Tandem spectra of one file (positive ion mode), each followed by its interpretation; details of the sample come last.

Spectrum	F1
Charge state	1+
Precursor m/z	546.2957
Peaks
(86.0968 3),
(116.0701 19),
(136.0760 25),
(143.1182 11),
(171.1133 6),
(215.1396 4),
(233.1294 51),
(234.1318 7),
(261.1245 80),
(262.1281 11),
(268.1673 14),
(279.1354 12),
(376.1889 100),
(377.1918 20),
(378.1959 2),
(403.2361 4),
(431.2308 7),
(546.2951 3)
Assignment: C27H40N5O7+; most likely C27H39N5O7 as [M+H]+. No structure assigned. Class: Polypeptides. Confidence 1.00. RT 2.4 min.
Candidates for C27H39N5O7 [M+H]+, with the chance of each: 9% CC(N)C(=O)NC(C(=O)N1CCCC1C(=O)NC(Cc1ccc(O)cc1)C(=O)N1CCCC1C(=O)O)C(C)C | 3% CCC(C)C(NC(=O)CN)C(=O)N1CCCC1C(=O)NC(Cc1ccc(O)cc1)C(=O)N1CCCC1C(=O)O (in silico) | 88% something else

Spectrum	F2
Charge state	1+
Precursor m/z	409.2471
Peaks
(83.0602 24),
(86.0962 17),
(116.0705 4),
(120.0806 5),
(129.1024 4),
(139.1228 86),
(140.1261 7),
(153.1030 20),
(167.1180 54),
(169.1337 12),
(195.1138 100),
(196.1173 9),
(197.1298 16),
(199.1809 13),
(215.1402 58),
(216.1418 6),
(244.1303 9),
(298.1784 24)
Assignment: Assigned ions: 195.1138 C10H15N2O2+, 139.1228 C8H15N2+. C20H33N4O5+; most likely C20H32N4O5 as [M+H]+. No structure assigned. Class: Carboxylic acids and derivatives. Confidence 0.97. RT 2.4 min.
Candidates for C20H32N4O5 [M+H]+, with the chance of each: 7% CC(C)C(NC(=O)C1CCCN1C(=O)C1CCCN1C(=O)C1CCCN1)C(=O)O (in silico) | 5% CC(C)C(NC(=O)C1CCCN1C(=O)C1CCCN1)C(=O)N1CCCC1C(=O)O (in silico) | 88% something else

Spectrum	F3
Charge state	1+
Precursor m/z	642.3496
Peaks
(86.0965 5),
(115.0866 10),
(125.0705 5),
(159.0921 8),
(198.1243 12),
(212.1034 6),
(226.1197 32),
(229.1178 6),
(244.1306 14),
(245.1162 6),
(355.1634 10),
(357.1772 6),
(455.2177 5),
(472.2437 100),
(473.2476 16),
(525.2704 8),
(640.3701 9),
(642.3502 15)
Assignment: Fragment formulas: 226.1197 C10H16N3O3+, 212.1034 C9H14N3O3+, 198.1243 C9H16N3O2+, 159.0921 C10H11N2+, 115.0866 C5H11N2O+, 86.0965 C5H12N+. C28H48N7O10+; most likely C28H47N7O10 as [M+H]+. No structure assigned. Confidence 0.96. RT 2.4 min.

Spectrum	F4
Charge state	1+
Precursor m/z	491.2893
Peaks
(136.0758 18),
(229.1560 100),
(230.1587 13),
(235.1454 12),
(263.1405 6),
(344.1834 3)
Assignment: C25H39N4O6+; most likely C25H38N4O6 as [M+H]+. No structure assigned. Class: Carboxylic acids and derivatives. Confidence 0.98. RT 2.5 min.
Candidates for C25H38N4O6 [M+H]+, with the chance of each: 46% tyrosyl-l-valyl-l-prolyl-l-leucine, CC(C)CC(NC(=O)C1CCCN1C(=O)C(NC(=O)C(N)Cc1ccc(O)cc1)C(C)C)C(=O)O | 9% CCC(C)C(NC(=O)C1CCCN1C(=O)C(NC(=O)C(N)Cc1ccc(O)cc1)C(C)C)C(=O)O (in silico) | 45% something else

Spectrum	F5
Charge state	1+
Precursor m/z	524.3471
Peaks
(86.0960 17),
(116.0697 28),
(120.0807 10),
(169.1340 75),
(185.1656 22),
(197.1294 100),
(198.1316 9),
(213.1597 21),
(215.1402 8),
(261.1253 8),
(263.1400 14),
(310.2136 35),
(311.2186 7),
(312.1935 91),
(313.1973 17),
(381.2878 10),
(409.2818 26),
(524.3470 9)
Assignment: C26H46N5O6+; most likely C26H45N5O6 as [M+H]+. No structure assigned. Class: Polypeptides. Confidence 0.97. RT 2.6 min.
Candidates for C26H45N5O6 [M+H]+, with the chance of each: 45% CC(C)CC(NC(=O)C(N)C(C)C)C(=O)N1CCCC1C(=O)NC(C(=O)N1CCCC1C(=O)O)C(C)C | 5% CCC(C)C(NC(=O)C(N)C(C)C)C(=O)N1CCCC1C(=O)NC(C(=O)N1CCCC1C(=O)O)C(C)C (in silico) | 50% something else

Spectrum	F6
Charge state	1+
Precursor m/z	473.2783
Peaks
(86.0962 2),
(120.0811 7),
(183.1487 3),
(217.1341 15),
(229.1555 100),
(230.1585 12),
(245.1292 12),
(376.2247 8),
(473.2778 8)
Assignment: C25H37N4O5+; most likely C25H36N4O5 as [M+H]+. No structure assigned. Class: Polypeptides. Confidence 1.00. RT 2.7 min.
Candidates for C25H36N4O5 [M+H]+, with the chance of each: 19% CCC(C)C(NC(=O)C1CCCN1C(=O)C(Cc1ccccc1)NC(=O)C1CCCN1)C(=O)O (in silico) | 3% CC(C)CC(NC(=O)C1CCCN1C(=O)C(Cc1ccccc1)NC(=O)C1CCCN1)C(=O)O (in silico) | 78% something else

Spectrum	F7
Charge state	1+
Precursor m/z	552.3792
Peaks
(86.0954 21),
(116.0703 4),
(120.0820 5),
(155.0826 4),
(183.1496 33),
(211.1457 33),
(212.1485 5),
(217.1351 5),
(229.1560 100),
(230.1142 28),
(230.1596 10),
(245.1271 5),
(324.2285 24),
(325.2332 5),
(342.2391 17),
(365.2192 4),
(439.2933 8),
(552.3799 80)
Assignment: Assigned ions: 324.2285 C17H30N3O3+, 230.1142 C9H16N3O4+, 229.1560 C11H21N2O3+, 211.1457 C11H19N2O2+, 183.1496 C10H19N2O+, 86.0954 C5H12N+. C28H50N5O6+; most likely C28H49N5O6 as [M+H]+. No structure assigned. Confidence 0.95. RT 2.8 min.
Candidates for C28H49N5O6 [M+H]+, with the chance of each: 33% CC(C)CC(N)C(=O)N1CCCC1C(=O)NC(CC(C)C)C(=O)N1CCCC1C(=O)NC(CC(C)C)C(=O)O | 10% CCC(C)C(N)C(=O)N1CCCC1C(=O)NC(C(=O)N1CCCC1C(=O)NC(C(=O)O)C(C)CC)C(C)CC (in silico) | 57% something else

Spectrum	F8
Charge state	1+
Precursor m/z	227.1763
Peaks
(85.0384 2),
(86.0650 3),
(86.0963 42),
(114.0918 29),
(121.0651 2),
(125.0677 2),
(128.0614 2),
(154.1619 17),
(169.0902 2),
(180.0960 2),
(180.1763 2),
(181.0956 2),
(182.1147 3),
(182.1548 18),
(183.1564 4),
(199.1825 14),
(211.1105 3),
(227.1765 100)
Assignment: Fragment formulas: 199.1825 C11H23N2O+, 182.1548 C11H20NO+, 114.0918 C6H12NO+, 86.0963 C5H12N+. The ion is C12H23N2O2+. Class: Carboxylic acids and derivatives. Confidence 1.00. RT 2.8 min.

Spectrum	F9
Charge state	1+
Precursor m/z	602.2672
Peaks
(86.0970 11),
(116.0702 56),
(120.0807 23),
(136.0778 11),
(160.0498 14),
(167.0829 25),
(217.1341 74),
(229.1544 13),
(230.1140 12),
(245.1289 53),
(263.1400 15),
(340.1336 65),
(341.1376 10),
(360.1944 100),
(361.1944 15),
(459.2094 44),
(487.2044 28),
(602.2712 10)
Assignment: C29H40N5O7S+; most likely C29H39N5O7S as [M+H]+. No structure assigned. Class: Polypeptides. Confidence 0.99. RT 2.8 min.
Candidates for C29H39N5O7S [M+H]+, with the chance of each: 21% CSCCC(NC(=O)C1CCC(=O)N1)C(=O)N1CCCC1C(=O)NC(Cc1ccccc1)C(=O)N1CCCC1C(=O)O (in silico) | 79% something else

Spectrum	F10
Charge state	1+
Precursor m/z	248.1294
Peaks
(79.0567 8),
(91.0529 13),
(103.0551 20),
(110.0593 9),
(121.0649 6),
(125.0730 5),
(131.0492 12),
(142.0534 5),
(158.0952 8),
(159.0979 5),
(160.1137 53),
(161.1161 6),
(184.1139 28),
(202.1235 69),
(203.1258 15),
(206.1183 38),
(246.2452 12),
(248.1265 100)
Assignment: C14H18NO3+; most likely C14H17NO3 as [M+H]+. No structure assigned. Class: Carboxylic acids and derivatives. Confidence 0.91. RT 3.0 min.
Candidates for C14H17NO3 [M+H]+, with the chance of each: 44% 2-(4-oxopent-2-en-2-ylamino)-3-phenylpropanoic acid, CC(=O)C=C(C)NC(Cc1ccccc1)C(=O)O | 56% something else

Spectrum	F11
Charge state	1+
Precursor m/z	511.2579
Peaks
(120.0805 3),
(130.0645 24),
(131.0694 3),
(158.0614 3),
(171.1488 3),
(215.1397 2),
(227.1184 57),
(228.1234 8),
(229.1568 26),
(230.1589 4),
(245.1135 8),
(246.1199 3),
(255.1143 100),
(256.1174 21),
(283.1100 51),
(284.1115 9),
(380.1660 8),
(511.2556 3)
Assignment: C27H35N4O6+; most likely C27H34N4O6 as [M+H]+. No structure assigned. Confidence 0.94. RT 3.0 min.

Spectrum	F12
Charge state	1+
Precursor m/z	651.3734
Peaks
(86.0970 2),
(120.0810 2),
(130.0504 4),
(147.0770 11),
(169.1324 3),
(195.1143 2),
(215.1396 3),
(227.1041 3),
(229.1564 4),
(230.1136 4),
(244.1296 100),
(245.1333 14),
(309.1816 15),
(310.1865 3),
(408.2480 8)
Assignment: C31H51N6O9+; most likely C31H50N6O9 as [M+H]+. No structure assigned. Confidence 0.91. RT 3.1 min.

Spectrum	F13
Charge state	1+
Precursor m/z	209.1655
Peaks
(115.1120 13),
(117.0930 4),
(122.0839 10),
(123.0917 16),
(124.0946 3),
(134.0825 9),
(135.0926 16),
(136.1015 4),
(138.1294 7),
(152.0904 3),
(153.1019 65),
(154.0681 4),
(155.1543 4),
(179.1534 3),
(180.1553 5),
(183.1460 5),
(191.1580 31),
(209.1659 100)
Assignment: Assigned ions: 153.1019 C8H13N2O+, 135.0926 C8H11N2+, 123.0917 C7H11N2+. C12H21N2O+; most likely C12H20N2O as [M+H]+. No structure assigned. Confidence 0.91. RT 3.1 min.
Candidates for C12H20N2O [M+H]+, with the chance of each: 9% [4-[butyl(methyl)amino]-6-methyl-3-pyridinyl]methanol, CCCCN(C)c1cc(C)ncc1CO | 9% Cc1cc(N(C)CC(C)C)c(CO)cn1 | 82% something else

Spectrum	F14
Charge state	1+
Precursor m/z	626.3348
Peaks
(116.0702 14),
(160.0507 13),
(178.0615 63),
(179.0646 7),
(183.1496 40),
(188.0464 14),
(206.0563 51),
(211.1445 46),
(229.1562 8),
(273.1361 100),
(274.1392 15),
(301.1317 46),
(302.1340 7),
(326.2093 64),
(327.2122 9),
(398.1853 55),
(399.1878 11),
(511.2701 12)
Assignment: Main product ions: 398.1853 C20H24N5O4+, 178.0615 C8H8N3O2+. C31H44N7O7+; most likely C31H43N7O7 as [M+H]+. No structure assigned. Class: Carboxylic acids and derivatives. Confidence 0.96. RT 3.1 min.

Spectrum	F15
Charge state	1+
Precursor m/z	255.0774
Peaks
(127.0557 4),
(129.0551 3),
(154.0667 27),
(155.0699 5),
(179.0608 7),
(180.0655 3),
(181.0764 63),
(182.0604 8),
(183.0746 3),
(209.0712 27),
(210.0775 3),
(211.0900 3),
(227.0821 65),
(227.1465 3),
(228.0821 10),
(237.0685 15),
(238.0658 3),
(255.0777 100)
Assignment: The ion is C14H11N2O3+. Confidence 1.00. RT 3.2 min.

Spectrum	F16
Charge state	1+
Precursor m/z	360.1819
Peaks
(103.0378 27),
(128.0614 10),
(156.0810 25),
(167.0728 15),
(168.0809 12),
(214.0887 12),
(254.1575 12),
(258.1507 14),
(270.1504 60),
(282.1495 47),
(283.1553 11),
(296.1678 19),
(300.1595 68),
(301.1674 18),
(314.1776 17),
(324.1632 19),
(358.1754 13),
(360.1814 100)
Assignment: C20H26NO5+; most likely C20H25NO5 as [M+H]+. No structure assigned. Confidence 0.94. RT 3.2 min.

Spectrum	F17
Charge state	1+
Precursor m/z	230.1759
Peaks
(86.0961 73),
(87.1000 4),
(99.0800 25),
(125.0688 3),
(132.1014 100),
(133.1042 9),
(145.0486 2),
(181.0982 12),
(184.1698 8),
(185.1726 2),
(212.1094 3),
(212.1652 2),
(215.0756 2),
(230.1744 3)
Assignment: C12H24NO3+; most likely C12H23NO3 as [M+H]+. No structure assigned. Class: Carboxylic acids and derivatives. Confidence 0.99. RT 3.2 min.

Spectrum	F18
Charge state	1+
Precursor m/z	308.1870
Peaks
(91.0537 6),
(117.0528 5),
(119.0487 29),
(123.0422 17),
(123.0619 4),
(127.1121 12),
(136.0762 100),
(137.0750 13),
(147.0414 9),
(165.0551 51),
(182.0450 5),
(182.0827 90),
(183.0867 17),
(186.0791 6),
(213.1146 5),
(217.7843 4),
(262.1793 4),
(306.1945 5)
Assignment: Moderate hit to Tyr-C8:0, CCCCCCCC(=O)NC(Cc1ccc(O)cc1)C(=O)O; C17H25NO4 as [M+H]+. The formula is firmer than the structure. Class: Organic acids and derivatives > Carboxylic acids and derivatives. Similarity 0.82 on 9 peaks. RT 3.3 min.

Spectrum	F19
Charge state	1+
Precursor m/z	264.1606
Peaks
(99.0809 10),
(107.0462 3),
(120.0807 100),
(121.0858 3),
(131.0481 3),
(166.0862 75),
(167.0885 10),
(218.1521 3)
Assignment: Assigned ions: 166.0862 C9H12NO2+, 120.0807 C8H10N+. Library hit: Phe-C6:0; C15H21NO3; [M+H]+; c1cccc(CC(NC(=O)CCCCC)C(=O)O)c1. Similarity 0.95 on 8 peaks. RT 3.3 min.

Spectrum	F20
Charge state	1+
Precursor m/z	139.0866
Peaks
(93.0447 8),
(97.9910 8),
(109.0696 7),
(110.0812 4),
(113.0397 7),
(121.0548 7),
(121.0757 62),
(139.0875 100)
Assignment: Fragments: 121.0757 C7H9N2+, 93.0447 C5H5N2+. C7H11N2O+; most likely C7H10N2O as [M+H]+. No structure assigned. Confidence 0.94. RT 3.3 min.
Candidates for C7H10N2O [M+H]+, with the chance of each: 20% 3-(1H-imidazol-2-yl)but-2-en-1-ol, CC(=CCO)c1ncc[nH]1 | 9% (5-cyclopropyl-1H-imidazol-2-yl)methanol, OCc1ncc(C2CC2)[nH]1 | 3% 1-pyridazin-3-ylpropan-1-ol, CCC(O)c1cccnn1 | 68% something else

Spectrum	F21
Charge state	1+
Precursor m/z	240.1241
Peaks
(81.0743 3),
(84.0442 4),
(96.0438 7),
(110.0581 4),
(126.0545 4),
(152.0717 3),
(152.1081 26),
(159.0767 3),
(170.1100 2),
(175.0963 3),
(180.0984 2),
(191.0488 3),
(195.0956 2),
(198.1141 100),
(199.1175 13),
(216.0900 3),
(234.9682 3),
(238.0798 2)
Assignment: C12H18NO4+; most likely C12H17NO4 as [M+H]+. No structure assigned. Class: Carboxylic acids and derivatives. Confidence 0.94. RT 3.4 min.

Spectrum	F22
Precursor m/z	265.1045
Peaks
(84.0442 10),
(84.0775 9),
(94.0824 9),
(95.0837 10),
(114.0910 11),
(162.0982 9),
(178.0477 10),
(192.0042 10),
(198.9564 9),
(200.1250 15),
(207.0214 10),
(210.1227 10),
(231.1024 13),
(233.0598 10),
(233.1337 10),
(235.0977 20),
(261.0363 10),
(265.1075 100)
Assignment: Unknown. RT 3.5 min.

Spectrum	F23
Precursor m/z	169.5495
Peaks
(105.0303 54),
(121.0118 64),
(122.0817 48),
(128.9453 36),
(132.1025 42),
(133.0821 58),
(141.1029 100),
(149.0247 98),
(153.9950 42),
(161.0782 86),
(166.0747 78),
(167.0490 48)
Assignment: No annotation. RT 3.7 min.

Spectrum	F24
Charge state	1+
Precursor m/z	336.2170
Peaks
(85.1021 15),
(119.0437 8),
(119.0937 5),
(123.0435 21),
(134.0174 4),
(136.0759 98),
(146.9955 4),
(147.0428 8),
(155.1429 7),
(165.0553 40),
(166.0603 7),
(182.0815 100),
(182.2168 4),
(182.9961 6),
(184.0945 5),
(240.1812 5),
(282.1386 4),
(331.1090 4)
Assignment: Formula C19H29NO4, ion [M+H]+. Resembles C10:0 N-Acyl Tyrosine (CCCCCCCCCC(=O)NC(Cc1ccc(O)cc1)C(=O)O) but not peak for peak; possibly an isomer. Compound class: Organic acids and derivatives / Carboxylic acids and derivatives. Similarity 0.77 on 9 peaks. RT 3.8 min.

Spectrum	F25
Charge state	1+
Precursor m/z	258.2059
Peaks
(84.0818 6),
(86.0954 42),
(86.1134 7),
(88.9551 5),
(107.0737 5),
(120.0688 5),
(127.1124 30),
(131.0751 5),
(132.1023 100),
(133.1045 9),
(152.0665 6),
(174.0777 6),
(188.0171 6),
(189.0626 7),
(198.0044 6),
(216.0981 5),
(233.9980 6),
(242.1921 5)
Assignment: Fragments: 132.1023 C6H14NO2+, 127.1124 C8H15O+, 86.0954 C5H12N+. C14H28NO3+; most likely C14H27NO3 as [M+H]+. No structure assigned. Class: Carboxylic acids and derivatives. Confidence 0.90. RT 3.9 min.
Candidates for C14H27NO3 [M+H]+, with the chance of each: 14% Leu-C8:0, CCCCCCCC(=O)NC(CC(C)C)C(=O)O | 86% something else

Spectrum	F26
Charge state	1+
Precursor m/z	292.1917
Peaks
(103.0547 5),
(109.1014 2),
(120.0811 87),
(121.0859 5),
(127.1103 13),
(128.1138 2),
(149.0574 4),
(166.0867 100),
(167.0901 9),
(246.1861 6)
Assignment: Fragment formulas: 246.1861 C16H24NO+, 166.0867 C9H12NO2+, 127.1103 C8H15O+, 120.0811 C8H10N+, 109.1014 C8H13+, 103.0547 C8H7+. Phe-C8:0, C17H25NO3, [M+H]+, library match (level 2). SMILES CCCCCCCC(=O)NC(Cc1ccccc1)C(=O)O. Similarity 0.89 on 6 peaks. RT 3.9 min.

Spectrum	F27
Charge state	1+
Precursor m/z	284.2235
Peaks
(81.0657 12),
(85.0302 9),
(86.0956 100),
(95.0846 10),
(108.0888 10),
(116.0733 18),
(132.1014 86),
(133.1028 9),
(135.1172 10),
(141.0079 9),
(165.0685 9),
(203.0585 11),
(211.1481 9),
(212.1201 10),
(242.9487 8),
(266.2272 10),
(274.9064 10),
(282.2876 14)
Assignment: Assigned ions: 135.1172 C10H15+, 132.1014 C6H14NO2+, 95.0846 C7H11+, 86.0956 C5H12N+. C16H30NO3+; most likely C16H29NO3 as [M+H]+. No structure assigned. Class: Carboxylic acids and derivatives. Confidence 0.94. RT 4.2 min.

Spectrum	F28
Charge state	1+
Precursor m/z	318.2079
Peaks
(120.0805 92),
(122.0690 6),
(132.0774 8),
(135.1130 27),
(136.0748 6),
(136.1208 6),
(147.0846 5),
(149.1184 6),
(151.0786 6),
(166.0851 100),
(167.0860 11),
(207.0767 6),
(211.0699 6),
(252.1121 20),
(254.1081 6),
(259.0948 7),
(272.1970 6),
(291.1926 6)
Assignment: Fragment formulas: 291.1926 C18H27O3+, 166.0851 C9H12NO2+, 149.1184 C7H17O3+, 136.0748 C8H10NO+, 120.0805 C8H10N+. The ion is C19H28NO3+. Class: Carboxylic acids and derivatives. Confidence 0.98. RT 4.2 min.

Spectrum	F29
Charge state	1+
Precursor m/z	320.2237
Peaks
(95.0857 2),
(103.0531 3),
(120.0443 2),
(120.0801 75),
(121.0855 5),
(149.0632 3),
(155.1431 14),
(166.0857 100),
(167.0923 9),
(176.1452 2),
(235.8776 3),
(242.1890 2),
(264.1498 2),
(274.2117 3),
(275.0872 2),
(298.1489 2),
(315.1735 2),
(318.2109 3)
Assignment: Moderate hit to Phe-C10:0, CCCCCCCCCC(=O)NC(Cc1ccccc1)C(=O)O; C19H29NO3 as [M+H]+. The formula is firmer than the structure. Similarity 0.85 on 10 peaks. RT 4.6 min.

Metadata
Organism: Escherichia coli
MS platform: maXis 4G
Study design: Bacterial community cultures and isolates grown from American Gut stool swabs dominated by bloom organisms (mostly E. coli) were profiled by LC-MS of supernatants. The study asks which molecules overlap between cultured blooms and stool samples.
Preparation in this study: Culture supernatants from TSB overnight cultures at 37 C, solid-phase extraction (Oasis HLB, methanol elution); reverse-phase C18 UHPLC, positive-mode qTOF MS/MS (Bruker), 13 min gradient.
Medium: tryptic soy broth
Material: culture supernatant
Extract: solid-phase extraction, methanol eluate
Study: AMG Bloom Attack
